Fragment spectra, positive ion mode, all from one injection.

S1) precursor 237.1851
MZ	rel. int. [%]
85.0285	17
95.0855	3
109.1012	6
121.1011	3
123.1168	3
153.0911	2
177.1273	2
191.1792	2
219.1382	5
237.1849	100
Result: The ion is C15H25O2+. Retention time: 629 s.
Peaks:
m/z 237.1849 C15H25O2+ (precursor)
m/z 191.1792 C14H23+
m/z 177.1273 C12H17O+
m/z 153.0911 C9H13O2+
m/z 123.1168 C9H15+
m/z 121.1011 C9H13+
m/z 109.1012 C8H13+
m/z 95.0855 C7H11+
m/z 85.0285 C4H5O2+

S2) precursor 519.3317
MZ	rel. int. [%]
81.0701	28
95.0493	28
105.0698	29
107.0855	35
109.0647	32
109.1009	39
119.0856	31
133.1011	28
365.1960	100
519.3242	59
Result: Unknown. Retention time: 641 s.

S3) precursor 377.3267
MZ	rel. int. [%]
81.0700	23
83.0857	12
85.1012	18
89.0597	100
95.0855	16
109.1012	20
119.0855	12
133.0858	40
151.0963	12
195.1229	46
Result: Likely formula C21H44O5 ([M+H]+, ion C21H45O5+). Retention time: 665 s.
Peaks:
m/z 195.1229 C8H19O5+
m/z 151.0963 C6H15O4+
m/z 119.0855 C9H11+
m/z 109.1012 C8H13+
m/z 95.0855 C7H11+
m/z 85.1012 C6H13+
m/z 83.0857 C6H11+
m/z 81.0700 C6H9+
Ranked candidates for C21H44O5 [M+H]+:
2-[2-[2-(2-tridecoxyethoxy)ethoxy]ethoxy]ethanol, CCCCCCCCCCCCCOCCOCCOCCOCCO, p=51%
something else, p=49%

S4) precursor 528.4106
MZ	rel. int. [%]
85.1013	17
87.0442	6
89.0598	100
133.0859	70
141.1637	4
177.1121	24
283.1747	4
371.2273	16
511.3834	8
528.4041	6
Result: Likely formula C26H54O9 ([M+NH4]+, ion C26H58NO9+). Likely class: Organooxygen compounds. Retention time: 619 s.
Peaks:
m/z 511.3834 C26H55O9+
m/z 371.2273 C16H35O9+
m/z 283.1747 C12H27O7+
m/z 177.1121 C8H17O4+
m/z 133.0859 C6H13O3+
m/z 89.0598 C4H9O2+
m/z 87.0442 C4H7O2+
m/z 85.1013 C6H13+
Ranked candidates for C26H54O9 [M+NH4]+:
CCCCCCCCCCOCCOCCOCCOCCOCCOCCOCCOCCO, p=46%
CC(C)CCCCCCCOCCOCCOCCOCCOCCOCCOCCOCCO, p=5%
something else, p=49%

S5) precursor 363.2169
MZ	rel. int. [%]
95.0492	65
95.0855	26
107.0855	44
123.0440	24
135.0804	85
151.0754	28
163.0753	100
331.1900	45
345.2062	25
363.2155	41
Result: Likely formula C21H30O5 ([M+H]+, ion C21H31O5+). Retention time: 599 s.
Peaks:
m/z 363.2155 C21H31O5+ (precursor)
m/z 345.2062 C21H29O4+
m/z 331.1900 C20H27O4+
m/z 163.0753 C10H11O2+
m/z 151.0754 C9H11O2+
m/z 135.0804 C9H11O+
m/z 123.0440 C7H7O2+
m/z 107.0855 C8H11+
m/z 95.0855 C7H11+
m/z 95.0492 C6H7O+

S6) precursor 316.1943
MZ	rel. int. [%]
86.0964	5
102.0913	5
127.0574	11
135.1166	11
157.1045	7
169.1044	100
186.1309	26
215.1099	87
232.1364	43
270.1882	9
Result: Likely formula C16H29NO3S ([M+H]+, ion C16H30NO3S+). Retention time: 595 s.
Peaks:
m/z 270.1882 C15H28NOS+
m/z 232.1364 C11H22NO2S+
m/z 215.1099 C11H19O2S+
m/z 186.1309 C10H20NS+
m/z 169.1044 C10H17S+
m/z 157.1045 C9H17S+
m/z 135.1166 C10H15+
m/z 127.0574 C7H11S+
m/z 102.0913 C5H12NO+
m/z 86.0964 C5H12N+

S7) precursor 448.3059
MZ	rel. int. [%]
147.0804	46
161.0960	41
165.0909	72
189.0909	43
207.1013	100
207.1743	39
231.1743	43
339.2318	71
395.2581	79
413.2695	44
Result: The ion is C26H42NO5+. Retention time: 617 s.
Peaks:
m/z 413.2695 C26H37O4+
m/z 395.2581 C26H35O3+
m/z 339.2318 C23H31O2+
m/z 231.1743 C16H23O+
m/z 207.1743 C14H23O+
m/z 207.1013 C12H15O3+
m/z 189.0909 C12H13O2+
m/z 165.0909 C10H13O2+
m/z 161.0960 C11H13O+
m/z 147.0804 C10H11O+

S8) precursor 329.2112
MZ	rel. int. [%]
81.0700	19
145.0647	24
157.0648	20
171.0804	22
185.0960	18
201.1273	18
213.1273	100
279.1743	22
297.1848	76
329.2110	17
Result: The ion is C21H29O3+. Retention time: 636 s.
Peaks:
m/z 329.2110 C21H29O3+ (precursor)
m/z 297.1848 C20H25O2+
m/z 279.1743 C20H23O+
m/z 213.1273 C15H17O+
m/z 201.1273 C14H17O+
m/z 185.0960 C13H13O+
m/z 171.0804 C12H11O+
m/z 157.0648 C11H9O+
m/z 145.0647 C10H9O+
m/z 81.0700 C6H9+

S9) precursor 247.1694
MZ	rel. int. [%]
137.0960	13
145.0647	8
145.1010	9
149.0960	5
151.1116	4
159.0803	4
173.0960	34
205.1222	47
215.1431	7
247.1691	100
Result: The ion is C16H23O2+. Retention time: 591 s.
Peaks:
m/z 247.1691 C16H23O2+ (precursor)
m/z 215.1431 C15H19O+
m/z 205.1222 C13H17O2+
m/z 173.0960 C12H13O+
m/z 159.0803 C11H11O+
m/z 151.1116 C10H15O+
m/z 149.0960 C10H13O+
m/z 145.1010 C11H13+
m/z 145.0647 C10H9O+
m/z 137.0960 C9H13O+

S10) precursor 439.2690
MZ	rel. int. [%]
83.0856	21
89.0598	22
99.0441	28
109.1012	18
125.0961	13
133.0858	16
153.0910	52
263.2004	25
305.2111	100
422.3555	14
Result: The ion is C24H39O7+. Retention time: 649 s.
Peaks:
m/z 305.2111 C19H29O3+
m/z 263.2004 C17H27O2+
m/z 153.0910 C9H13O2+
m/z 125.0961 C8H13O+
m/z 109.1012 C8H13+
m/z 99.0441 C5H7O2+
m/z 83.0856 C6H11+

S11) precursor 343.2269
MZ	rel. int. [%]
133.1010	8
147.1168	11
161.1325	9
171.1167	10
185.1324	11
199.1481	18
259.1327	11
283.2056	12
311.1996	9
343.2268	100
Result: The ion is C22H31O3+. Retention time: 651 s.
Peaks:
m/z 343.2268 C22H31O3+ (precursor)
m/z 311.1996 C21H27O2+
m/z 283.2056 C20H27O+
m/z 259.1327 C16H19O3+
m/z 199.1481 C15H19+
m/z 185.1324 C14H17+
m/z 171.1167 C13H15+
m/z 161.1325 C12H17+
m/z 147.1168 C11H15+
m/z 133.1010 C10H13+

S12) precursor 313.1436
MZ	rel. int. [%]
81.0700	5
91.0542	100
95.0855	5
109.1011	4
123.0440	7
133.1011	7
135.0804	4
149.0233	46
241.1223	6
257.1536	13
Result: The ion is C19H21O4+. Likely class: Benzene and substituted derivatives. Retention time: 632 s.
Peaks:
m/z 257.1536 C17H21O2+
m/z 241.1223 C16H17O2+
m/z 149.0233 C8H5O3+
m/z 133.1011 C10H13+
m/z 123.0440 C7H7O2+
m/z 95.0855 C7H11+
m/z 91.0542 C7H7+
m/z 81.0700 C6H9+

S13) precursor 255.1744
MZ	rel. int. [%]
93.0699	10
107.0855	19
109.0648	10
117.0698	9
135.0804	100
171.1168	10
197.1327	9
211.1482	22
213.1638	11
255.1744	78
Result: The ion is C18H23O+. Retention time: 643 s.
Peaks:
m/z 255.1744 C18H23O+ (precursor)
m/z 213.1638 C16H21+
m/z 211.1482 C16H19+
m/z 197.1327 C15H17+
m/z 171.1168 C13H15+
m/z 135.0804 C9H11O+
m/z 117.0698 C9H9+
m/z 109.0648 C7H9O+
m/z 107.0855 C8H11+
m/z 93.0699 C7H9+

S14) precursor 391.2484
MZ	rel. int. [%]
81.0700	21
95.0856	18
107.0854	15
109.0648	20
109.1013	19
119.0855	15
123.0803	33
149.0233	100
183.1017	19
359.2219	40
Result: Likely formula C23H34O5 ([M+H]+, ion C23H35O5+). Retention time: 626 s.
Peaks:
m/z 359.2219 C22H31O4+
m/z 183.1017 C10H15O3+
m/z 149.0233 C8H5O3+
m/z 123.0803 C8H11O+
m/z 119.0855 C9H11+
m/z 109.1013 C8H13+
m/z 109.0648 C7H9O+
m/z 107.0854 C8H11+
m/z 95.0856 C7H11+
m/z 81.0700 C6H9+

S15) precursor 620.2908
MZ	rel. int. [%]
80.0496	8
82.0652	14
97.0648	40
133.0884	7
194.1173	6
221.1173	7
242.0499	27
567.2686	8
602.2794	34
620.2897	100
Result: Precursor ion composition C28H46NO14+; no structure assigned. Retention time: 653 s.
Peaks:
m/z 620.2897 C28H46NO14+ (precursor)
m/z 602.2794 C28H44NO13+
m/z 567.2686 C28H41NO11+•
m/z 242.0499 C6H12NO9+
m/z 221.1173 C13H17O3+
m/z 194.1173 C11H16NO2+
m/z 133.0884 C9H11N+•
m/z 97.0648 C6H9O+
m/z 82.0652 C5H8N+
m/z 80.0496 C5H6N+

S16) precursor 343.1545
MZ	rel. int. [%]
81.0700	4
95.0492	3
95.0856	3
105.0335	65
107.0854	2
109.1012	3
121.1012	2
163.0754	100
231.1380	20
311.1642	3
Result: The ion is C20H23O5+. Likely class: Benzene and substituted derivatives. Retention time: 629 s.
Peaks:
m/z 231.1380 C15H19O2+
m/z 163.0754 C10H11O2+
m/z 105.0335 C7H5O+

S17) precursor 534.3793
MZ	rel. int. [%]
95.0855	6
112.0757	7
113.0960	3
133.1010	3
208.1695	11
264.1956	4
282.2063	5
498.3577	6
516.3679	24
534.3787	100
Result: The ion is C31H52NO6+. Retention time: 631 s.
Peaks:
m/z 534.3787 C31H52NO6+ (precursor)
m/z 516.3679 C31H50NO5+
m/z 498.3577 C31H48NO4+
m/z 282.2063 C16H28NO3+
m/z 264.1956 C16H26NO2+
m/z 208.1695 C13H22NO+
m/z 133.1010 C10H13+
m/z 113.0960 C7H13O+
m/z 112.0757 C6H10NO+
m/z 95.0855 C7H11+

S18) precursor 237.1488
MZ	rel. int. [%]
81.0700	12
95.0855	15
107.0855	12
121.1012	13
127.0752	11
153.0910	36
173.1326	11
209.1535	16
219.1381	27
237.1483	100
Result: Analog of Terrecyclic Acid (C=C1C(=O)CC2C3CCC(C(=O)O)C12CC3(C)C); mass difference -12.0000, -C. Likely C14H20O3, observed as [M+H]+. The link is tentative. Retention time: 599 s.
Peaks:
m/z 237.1483 C14H21O3+ (precursor)
m/z 219.1381 C14H19O2+
m/z 209.1535 C13H21O2+
m/z 173.1326 C13H17+
m/z 153.0910 C9H13O2+
m/z 121.1012 C9H13+
m/z 107.0855 C8H11+
m/z 95.0855 C7H11+
m/z 81.0700 C6H9+

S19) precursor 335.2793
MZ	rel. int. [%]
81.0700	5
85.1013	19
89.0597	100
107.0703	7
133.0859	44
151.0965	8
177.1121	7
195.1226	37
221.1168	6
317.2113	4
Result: Likely formula C18H38O5 ([M+H]+, ion C18H39O5+). Likely class: Organooxygen compounds. Retention time: 622 s.
Peaks:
m/z 195.1226 C8H19O5+
m/z 151.0965 C6H15O4+
m/z 107.0703 C4H11O3+
m/z 85.1013 C6H13+
m/z 81.0700 C6H9+
Ranked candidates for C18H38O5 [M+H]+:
2-[2-[2-(2-decoxyethoxy)ethoxy]ethoxy]ethanol, CCCCCCCCCCOCCOCCOCCOCCO, p=30%
2-[2-[2-[2-(3-methylnonoxy)ethoxy]ethoxy]ethoxy]ethanol, CCCCCCC(C)CCOCCOCCOCCOCCO, p=7%
2-[2-[2-[2-(8-methylnonoxy)ethoxy]ethoxy]ethoxy]ethanol, CC(C)CCCCCCCOCCOCCOCCOCCO, p=6%
2-[2-[2-[2-(7-methylnonoxy)ethoxy]ethoxy]ethoxy]ethanol, CCC(C)CCCCCCOCCOCCOCCOCCO, p=3%
something else, p=54%

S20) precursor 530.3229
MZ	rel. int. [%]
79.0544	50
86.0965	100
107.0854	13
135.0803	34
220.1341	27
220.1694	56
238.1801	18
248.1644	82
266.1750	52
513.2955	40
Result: The ion is C29H44N3O6+. Retention time: 618 s.
Peaks:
m/z 513.2955 C29H41N2O6+
m/z 266.1750 C15H24NO3+
m/z 248.1644 C15H22NO2+
m/z 238.1801 C14H24NO2+
m/z 220.1694 C14H22NO+
m/z 220.1341 C13H18NO2+
m/z 135.0803 C9H11O+
m/z 107.0854 C8H11+
m/z 86.0965 C5H12N+
m/z 79.0544 C6H7+

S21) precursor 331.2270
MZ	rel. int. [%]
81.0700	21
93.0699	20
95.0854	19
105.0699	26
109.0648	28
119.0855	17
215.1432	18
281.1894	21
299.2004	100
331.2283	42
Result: Level 3: related to the [M+H-H2O]+ ion of prostaglandin J2, CCCCCC(O)C=CC1=C(C=CCCCCC(=O)O)CCC1=O, with +CH2 (+14.0157 Da). That gives C21H31O3+. Likely change: one more CH2 (methylated form or homolog). The formula is firmer than the structure. Retention time: 647 s.
Peaks:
m/z 331.2283 C21H31O3+ (precursor)
m/z 299.2004 C20H27O2+
m/z 281.1894 C20H25O+
m/z 215.1432 C15H19O+
m/z 119.0855 C9H11+
m/z 109.0648 C7H9O+
m/z 105.0699 C8H9+
m/z 95.0854 C7H11+
m/z 93.0699 C7H9+
m/z 81.0700 C6H9+

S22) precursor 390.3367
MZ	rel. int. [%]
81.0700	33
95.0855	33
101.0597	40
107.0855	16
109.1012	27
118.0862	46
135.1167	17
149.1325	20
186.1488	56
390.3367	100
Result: Likely formula C25H43NO2 ([M+H]+, ion C25H44NO2+). Retention time: 603 s.
Peaks:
m/z 390.3367 C25H44NO2+ (precursor)
m/z 186.1488 C10H20NO2+
m/z 149.1325 C11H17+
m/z 135.1167 C10H15+
m/z 118.0862 C5H12NO2+
m/z 109.1012 C8H13+
m/z 107.0855 C8H11+
m/z 101.0597 C5H9O2+
m/z 95.0855 C7H11+
m/z 81.0700 C6H9+

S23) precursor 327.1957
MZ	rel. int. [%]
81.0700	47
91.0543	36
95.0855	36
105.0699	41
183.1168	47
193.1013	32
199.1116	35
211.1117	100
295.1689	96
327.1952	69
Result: The ion is C21H27O3+. Retention time: 630 s.
Peaks:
m/z 327.1952 C21H27O3+ (precursor)
m/z 295.1689 C20H23O2+
m/z 211.1117 C15H15O+
m/z 199.1116 C14H15O+
m/z 193.1013 C15H13+
m/z 183.1168 C14H15+
m/z 105.0699 C8H9+
m/z 95.0855 C7H11+
m/z 91.0543 C7H7+
m/z 81.0700 C6H9+

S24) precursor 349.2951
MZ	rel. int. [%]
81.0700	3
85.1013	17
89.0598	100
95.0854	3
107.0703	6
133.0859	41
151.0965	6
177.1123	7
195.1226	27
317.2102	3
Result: Likely formula C19H40O5 ([M+H]+, ion C19H41O5+). Retention time: 640 s.
Peaks:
m/z 195.1226 C8H19O5+
m/z 151.0965 C6H15O4+
m/z 107.0703 C4H11O3+
m/z 85.1013 C6H13+
Ranked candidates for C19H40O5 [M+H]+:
2-[2-[2-(2-undecoxyethoxy)ethoxy]ethoxy]ethanol, CCCCCCCCCCCOCCOCCOCCOCCO, p=30%
2-[2-[2-[2-(3-methyldecoxy)ethoxy]ethoxy]ethoxy]ethanol, CCCCCCCC(C)CCOCCOCCOCCOCCO, p=6%
2-[2-[2-[2-(2-methyldecoxy)ethoxy]ethoxy]ethoxy]ethanol, CCCCCCCCC(C)COCCOCCOCCOCCO, p=5%
2-[2-[2-[2-(9-methyldecoxy)ethoxy]ethoxy]ethoxy]ethanol, CC(C)CCCCCCCCOCCOCCOCCOCCO, p=4%
2-[2-[2-[2-(4-methyldecoxy)ethoxy]ethoxy]ethoxy]ethanol, CCCCCCC(C)CCCOCCOCCOCCOCCO, p=3%
something else, p=52%

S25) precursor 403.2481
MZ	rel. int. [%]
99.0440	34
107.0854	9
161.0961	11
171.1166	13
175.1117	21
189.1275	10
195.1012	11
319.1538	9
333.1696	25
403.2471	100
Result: The ion is C24H35O5+. Retention time: 633 s.
Peaks:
m/z 403.2471 C24H35O5+ (precursor)
m/z 333.1696 C19H25O5+
m/z 319.1538 C18H23O5+
m/z 195.1012 C11H15O3+
m/z 189.1275 C13H17O+
m/z 175.1117 C12H15O+
m/z 171.1166 C13H15+
m/z 161.0961 C11H13O+
m/z 107.0854 C8H11+
m/z 99.0440 C5H7O2+

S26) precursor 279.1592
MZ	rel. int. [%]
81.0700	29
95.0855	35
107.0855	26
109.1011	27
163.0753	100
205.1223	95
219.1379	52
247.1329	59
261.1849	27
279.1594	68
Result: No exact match. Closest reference: Walleminone, C=C1CC(O)C(O)C(C)C(=O)CC2C1CC2(C)C ([M+H-H2O]+ 235.1693), shifted by +43.9898 (+CO2). Ion formula C16H23O4+. The formula is firmer than the structure. Retention time: 594 s.
Peaks:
m/z 279.1594 C16H23O4+ (precursor)
m/z 219.1379 C14H19O2+
m/z 205.1223 C13H17O2+
m/z 163.0753 C10H11O2+
m/z 109.1011 C8H13+
m/z 107.0855 C8H11+
m/z 95.0855 C7H11+
m/z 81.0700 C6H9+

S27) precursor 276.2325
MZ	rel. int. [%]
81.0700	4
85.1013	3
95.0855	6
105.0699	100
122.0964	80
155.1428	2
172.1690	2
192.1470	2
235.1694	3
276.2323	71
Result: phenylethylamide 275, C18H29NO, [M+H]+, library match (level 2). SMILES CCCCCCCCCC(=O)NCCc1ccccc1. (Lipids and lipid-like molecules / Fatty Acyls). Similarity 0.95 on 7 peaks. Retention time: 633 s.
Peaks:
m/z 276.2323 C18H30NO+ (precursor)
m/z 172.1690 C10H22NO+
m/z 155.1428 C10H19O+ (piece *C(=O)CCCCCCCCC)
m/z 122.0964 C8H12N+ (piece *NCCc1ccccc1)
m/z 105.0699 C8H9+
m/z 95.0855 C7H11+
m/z 85.1013 C6H13+
m/z 81.0700 C6H9+

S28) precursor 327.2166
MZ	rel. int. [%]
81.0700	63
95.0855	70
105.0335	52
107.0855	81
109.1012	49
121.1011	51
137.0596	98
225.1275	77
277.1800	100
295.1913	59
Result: Ion formula probably C18H31O5+. Retention time: 603 s.
Peaks:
m/z 295.1913 C17H27O4+
m/z 277.1800 C17H25O3+
m/z 225.1275 C16H17O+
m/z 137.0596 C8H9O2+
m/z 121.1011 C9H13+
m/z 109.1012 C8H13+
m/z 107.0855 C8H11+
m/z 105.0335 C7H5O+
m/z 95.0855 C7H11+
m/z 81.0700 C6H9+
Ranked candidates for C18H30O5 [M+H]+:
CCC=C(C)C=CCCCC1(OC)CC(C)C(CC(=O)O)OO1, p=20%
Albocycline C, COC1C=CC(C)(O)CCC(=O)OC(C)C(C)(O)CCC=C1C, p=4%
manadoperoxide A, CC=C(C)C=CCCCC1(OC)CC(C)C(CC(=O)OC)OO1, p=4%
something else, p=72%

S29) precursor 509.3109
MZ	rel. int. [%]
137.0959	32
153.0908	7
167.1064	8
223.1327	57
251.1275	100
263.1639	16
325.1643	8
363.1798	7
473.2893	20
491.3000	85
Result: The ion is C28H45O8+. Retention time: 590 s.
Peaks:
m/z 491.3000 C28H43O7+
m/z 473.2893 C28H41O6+
m/z 363.1798 C20H27O6+
m/z 325.1643 C17H25O6+
m/z 263.1639 C16H23O3+
m/z 251.1275 C14H19O4+
m/z 223.1327 C13H19O3+
m/z 167.1064 C10H15O2+
m/z 153.0908 C9H13O2+
m/z 137.0959 C9H13O+

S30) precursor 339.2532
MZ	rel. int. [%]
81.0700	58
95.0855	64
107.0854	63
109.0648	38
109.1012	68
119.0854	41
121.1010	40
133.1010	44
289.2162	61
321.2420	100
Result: The ion is C20H35O4+. Retention time: 605 s.
Peaks:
m/z 321.2420 C20H33O3+
m/z 289.2162 C19H29O2+
m/z 133.1010 C10H13+
m/z 121.1010 C9H13+
m/z 119.0854 C9H11+
m/z 109.1012 C8H13+
m/z 109.0648 C7H9O+
m/z 107.0854 C8H11+
m/z 95.0855 C7H11+
m/z 81.0700 C6H9+

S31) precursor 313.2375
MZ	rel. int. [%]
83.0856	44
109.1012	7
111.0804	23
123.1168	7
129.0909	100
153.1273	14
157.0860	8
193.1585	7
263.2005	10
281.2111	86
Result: Likely formula C18H32O4 ([M+H]+, ion C18H33O4+). Retention time: 648 s.
Peaks:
m/z 281.2111 C17H29O3+
m/z 263.2005 C17H27O2+
m/z 193.1585 C13H21O+
m/z 157.0860 C8H13O3+
m/z 153.1273 C10H17O+
m/z 129.0909 C7H13O2+
m/z 123.1168 C9H15+
m/z 111.0804 C7H11O+
m/z 109.1012 C8H13+
m/z 83.0856 C6H11+

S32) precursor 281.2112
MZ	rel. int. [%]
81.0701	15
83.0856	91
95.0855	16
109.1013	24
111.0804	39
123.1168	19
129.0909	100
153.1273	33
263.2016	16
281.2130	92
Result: No confident match or formula. Retention time: 652 s.

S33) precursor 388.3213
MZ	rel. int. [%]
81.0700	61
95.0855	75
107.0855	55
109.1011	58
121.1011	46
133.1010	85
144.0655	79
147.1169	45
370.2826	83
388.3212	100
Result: The ion is C25H42NO2+. Retention time: 593 s.
Peaks:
m/z 388.3212 C25H42NO2+ (precursor)
m/z 147.1169 C11H15+
m/z 133.1010 C10H13+
m/z 121.1011 C9H13+
m/z 109.1011 C8H13+
m/z 107.0855 C8H11+
m/z 95.0855 C7H11+
m/z 81.0700 C6H9+

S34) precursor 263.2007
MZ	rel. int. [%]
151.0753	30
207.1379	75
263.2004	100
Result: The ion is C17H27O2+. Retention time: 642 s.
Peaks:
m/z 263.2004 C17H27O2+ (precursor)
m/z 207.1379 C13H19O2+
m/z 151.0753 C9H11O2+

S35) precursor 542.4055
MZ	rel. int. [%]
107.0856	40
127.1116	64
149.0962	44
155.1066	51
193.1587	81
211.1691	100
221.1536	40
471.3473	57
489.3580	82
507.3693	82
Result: Likely formula C30H52O7 ([M+NH4]+, ion C30H56NO7+). Retention time: 640 s.
Peaks:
m/z 507.3693 C30H51O6+
m/z 489.3580 C30H49O5+
m/z 471.3473 C30H47O4+
m/z 221.1536 C14H21O2+
m/z 211.1691 C13H23O2+
m/z 193.1587 C13H21O+
m/z 155.1066 C9H15O2+
m/z 149.0962 C10H13O+
m/z 127.1116 C8H15O+
m/z 107.0856 C8H11+

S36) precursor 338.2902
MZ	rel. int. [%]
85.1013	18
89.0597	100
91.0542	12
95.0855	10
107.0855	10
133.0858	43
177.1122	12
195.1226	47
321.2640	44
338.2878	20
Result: Likely formula C17H36O5 ([M+NH4]+, ion C17H40NO5+). Likely class: Organooxygen compounds. Retention time: 603 s.
Peaks:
m/z 338.2878 C17H40NO5+ (precursor)
m/z 321.2640 C17H37O5+
m/z 195.1226 C8H19O5+
m/z 107.0855 C8H11+
m/z 95.0855 C7H11+
m/z 91.0542 C7H7+
m/z 85.1013 C6H13+
Ranked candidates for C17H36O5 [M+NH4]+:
2-[2-[2-(2-nonoxyethoxy)ethoxy]ethoxy]ethanol, CCCCCCCCCOCCOCCOCCOCCO, p=34%
2-[2-[2-[2-(7-methyloctoxy)ethoxy]ethoxy]ethoxy]ethanol, CC(C)CCCCCCOCCOCCOCCOCCO, p=6%
something else, p=60%

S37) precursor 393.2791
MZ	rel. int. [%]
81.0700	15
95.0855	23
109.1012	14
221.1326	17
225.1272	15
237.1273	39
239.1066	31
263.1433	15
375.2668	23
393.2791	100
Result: The ion is C27H37O2+. Retention time: 664 s.
Peaks:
m/z 393.2791 C27H37O2+ (precursor)
m/z 263.1433 C19H19O+
m/z 239.1066 C16H15O2+
m/z 237.1273 C17H17O+
m/z 225.1272 C16H17O+
m/z 221.1326 C17H17+
m/z 109.1012 C8H13+
m/z 95.0855 C7H11+
m/z 81.0700 C6H9+

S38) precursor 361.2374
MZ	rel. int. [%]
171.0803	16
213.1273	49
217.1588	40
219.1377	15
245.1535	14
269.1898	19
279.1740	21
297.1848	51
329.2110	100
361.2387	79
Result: The ion is C22H33O4+. Retention time: 642 s.
Peaks:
m/z 361.2387 C22H33O4+ (precursor)
m/z 329.2110 C21H29O3+
m/z 297.1848 C20H25O2+
m/z 279.1740 C20H23O+
m/z 269.1898 C19H25O+
m/z 245.1535 C16H21O2+
m/z 219.1377 C14H19O2+
m/z 217.1588 C15H21O+
m/z 213.1273 C15H17O+
m/z 171.0803 C12H11O+

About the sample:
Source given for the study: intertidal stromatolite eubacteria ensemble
MS platform: Q Exactive
Material: pool water (dissolved organic matter)
Method: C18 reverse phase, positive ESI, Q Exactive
Setting: marine water
Site: S9
Dataset: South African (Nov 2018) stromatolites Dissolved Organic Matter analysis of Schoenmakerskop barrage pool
